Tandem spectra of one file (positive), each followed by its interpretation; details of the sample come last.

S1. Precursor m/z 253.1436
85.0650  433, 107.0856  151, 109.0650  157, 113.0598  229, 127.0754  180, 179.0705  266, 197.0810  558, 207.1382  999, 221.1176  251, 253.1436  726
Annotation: Likely formula C14H20O4 ([M+H]+, ion C14H21O4+). Elutes at 7.9 min.
Peak assignments: 85.0650 C5H9O+ | 107.0856 C8H11+ | 109.0650 C7H9O+ | 113.0598 C6H9O2+ | 127.0754 C7H11O2+ | 179.0705 C10H11O3+ loss of C4H10O | 197.0810 C10H13O4+ loss of C4H8 | 207.1382 C13H19O2+ loss of CH2O2 | 221.1176 C13H17O3+ loss of CH4O | 253.1436 C14H21O4+ (precursor)

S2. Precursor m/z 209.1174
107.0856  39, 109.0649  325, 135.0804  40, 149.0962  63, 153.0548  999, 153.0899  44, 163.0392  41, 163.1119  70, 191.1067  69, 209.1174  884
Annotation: The ion is C12H17O3+. Elutes at 7.9 min.
Peak assignments: 109.0649 C7H9O+ | 135.0804 C9H11O+ loss of C3H6O2 | 149.0962 C10H13O+ loss of C2H4O2 | 153.0548 C8H9O3+ loss of C4H8 | 163.1119 C11H15O+ loss of CH2O2 | 191.1067 C12H15O2+ loss of H2O | 209.1174 C12H17O3+ (precursor)

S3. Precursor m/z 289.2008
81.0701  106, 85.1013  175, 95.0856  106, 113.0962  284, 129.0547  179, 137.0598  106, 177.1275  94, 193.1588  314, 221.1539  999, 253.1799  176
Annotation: Likely formula C15H28O5 ([M+H]+, ion C15H29O5+). Elutes at 8.0 min.
Peak assignments: 81.0701 C6H9+ | 85.1013 C6H13+ | 95.0856 C7H11+ | 113.0962 C7H13O+ | 129.0547 C6H9O3+ | 137.0598 C8H9O2+ | 177.1275 C12H17O+ | 193.1588 C13H21O+ loss of C2H8O4 | 221.1539 C14H21O2+ loss of CH8O3 | 253.1799 C15H25O3+ loss of 2 H2O

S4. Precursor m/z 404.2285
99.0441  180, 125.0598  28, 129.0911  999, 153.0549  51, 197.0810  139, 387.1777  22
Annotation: The ion is C19H34NO8+. Another ion of the same compound would help confirm this. Elutes at 7.9 min.
Peak assignments: 99.0441 C5H7O2+ | 129.0911 C7H13O2+ | 153.0549 C8H9O3+ | 197.0810 C10H13O4+

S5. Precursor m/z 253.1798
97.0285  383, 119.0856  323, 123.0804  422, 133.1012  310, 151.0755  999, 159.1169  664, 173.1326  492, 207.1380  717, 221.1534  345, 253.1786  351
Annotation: The ion is C15H25O3+. Co-elutes with S3, which gives this ion as a fragment: possibly formed in the source. Elutes at 8.0 min.
Peak assignments: 97.0285 C5H5O2+ | 119.0856 C9H11+ | 123.0804 C8H11O+ | 133.1012 C10H13+ | 151.0755 C9H11O2+ | 159.1169 C12H15+ loss of C3H10O3 | 173.1326 C13H17+ loss of C2H8O3 | 207.1380 C13H19O2+ loss of C2H6O | 221.1534 C14H21O2+ loss of CH4O | 253.1786 C15H25O3+ (precursor)

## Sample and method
Source given for the study: environmental samples
MS platform: Q Exactive
Material: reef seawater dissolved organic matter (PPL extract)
Setting: coral reef, Moorea
Extract: solid-phase extraction (PPL)
Data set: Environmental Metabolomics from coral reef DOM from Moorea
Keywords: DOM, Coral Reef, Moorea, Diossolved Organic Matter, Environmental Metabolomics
